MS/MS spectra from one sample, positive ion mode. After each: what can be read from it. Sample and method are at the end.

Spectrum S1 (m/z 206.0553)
72.081 ... 0.521 "C4H10N+"; 80.948 ... 0.385; 84.081 ... 0.148 "C5H10N+"; 86.097 ... 0.321 "C5H12N+"; 88.076 ... 0.040 "C4H10NO+"; 98.975 ... 0.073
110.060 ... 0.042; 110.097 ... 0.044; 116.986 ... 0.054; 122.924 ... 0.161; 124.040 ... 0.040; 128.070 ... 0.042
130.086 ... 0.102; 134.997 ... 0.098; 146.982 ... 1.000 "C2H5NaO4P+ (loss of C3H9N)"; 164.930 ... 0.095; 170.117 ... 0.161; 181.989 ... 0.059
188.092 ... 0.101; 188.128 ... 0.133; 200.001 ... 0.046; 206.056 ... 0.293 "precursor"
-> The ion is C5H14NNaO4P+. Another ion of the same compound would help confirm this. Estimated probability 0.97. Eluted at 17 s.

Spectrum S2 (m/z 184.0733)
60.081 ... 0.100 "C3H10N+"; 69.034 ... 0.025 "C4H5O+"; 70.065 ... 0.029 "C4H8N+"; 72.081 ... 0.028 "C4H10N+"; 84.081 ... 0.024 "C5H10N+ (loss of H5O4P)"; 84.960 ... 0.194
86.097 ... 0.562 "C5H12N+ (loss of H3PO4)"; 95.060 ... 0.032; 98.984 ... 0.024 "H4O4P+ (loss of C5H11N)"; 102.970 ... 0.047; 107.060 ... 0.046; 113.964 ... 0.102
120.981 ... 0.029; 121.076 ... 0.073; 123.055 ... 0.029; 123.091 ... 0.028; 125.000 ... 0.392 "C2H6O4P+ (loss of C3H9N)"; 125.071 ... 0.138
131.974 ... 0.061; 137.079 ... 0.042; 138.055 ... 0.034; 139.087 ... 0.064; 140.034 ... 0.058; 143.997 ... 0.037
149.071 ... 0.158; 156.975 ... 0.049; 162.008 ... 0.035; 165.066 ... 0.024; 166.048 ... 0.038; 166.086 ... 0.048
167.082 ... 0.195; 167.118 ... 0.054; 168.077 ... 0.032; 172.953 ... 0.028; 174.985 ... 0.034; 184.073 ... 1.000 "precursor"
-> The ion is C5H15NO4P+. Estimated probability 0.99. Eluted at 19 s.

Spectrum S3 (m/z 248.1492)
72.081 ... 1.000 "C4H10N+"; 73.084 ... 0.078; 84.044 ... 0.431 "C4H6NO+"; 118.086 ... 0.713 "C5H12NO2+"; 119.090 ... 0.072; 130.050 ... 0.179 "C5H8NO3+"
130.086 ... 0.042 "C6H12NO2+"; 156.102 ... 0.054 "C8H14NO2+ (loss of C3H8O3)"; 184.097 ... 0.236 "C9H14NO3+ (loss of C2H8O2)"; 185.101 ... 0.062; 230.103 ... 0.141; 230.139 ... 0.046 "C11H20NO4+ (loss of H2O)"
-> Likely formula C11H21NO5 ([M+H]+, ion C11H22NO5+). Estimated probability 0.99. Eluted at 26 s.
Structure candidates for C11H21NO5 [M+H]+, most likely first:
CC(C)C(NC(=O)C(O)C(C)(C)CO)C(=O)O (in silico) 11%
something else 89%

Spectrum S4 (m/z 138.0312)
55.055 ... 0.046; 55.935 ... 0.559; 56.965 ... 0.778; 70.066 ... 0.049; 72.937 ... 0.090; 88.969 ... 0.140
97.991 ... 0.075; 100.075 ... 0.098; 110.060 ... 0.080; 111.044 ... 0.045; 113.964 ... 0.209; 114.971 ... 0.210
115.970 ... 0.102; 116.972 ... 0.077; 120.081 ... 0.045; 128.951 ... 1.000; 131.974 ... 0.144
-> Unknown. Eluted at 32 s.

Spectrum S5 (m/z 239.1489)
59.050 ... 0.051 "C3H7O+"; 89.060 ... 1.000 "C4H9O2+"; 105.034 ... 0.090 "C7H5O+"; 133.086 ... 0.343 "C6H13O3+"; 163.075 ... 0.100; 239.147 ... 0.055 "precursor"
-> The ion is C10H23O6+. Likely class: Organooxygen compounds. Possibly formed in the source. Estimated probability 1.00. Eluted at 41 s.

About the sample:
Source: Homo sapiens
Mass spectrometer: Q Exactive
Preparation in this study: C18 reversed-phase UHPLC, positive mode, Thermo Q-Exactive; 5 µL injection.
Time: waking
Method: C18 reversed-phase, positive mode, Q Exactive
Project: SEED - - part 1 Jan 2018
Tags: SEED, Human
MassIVE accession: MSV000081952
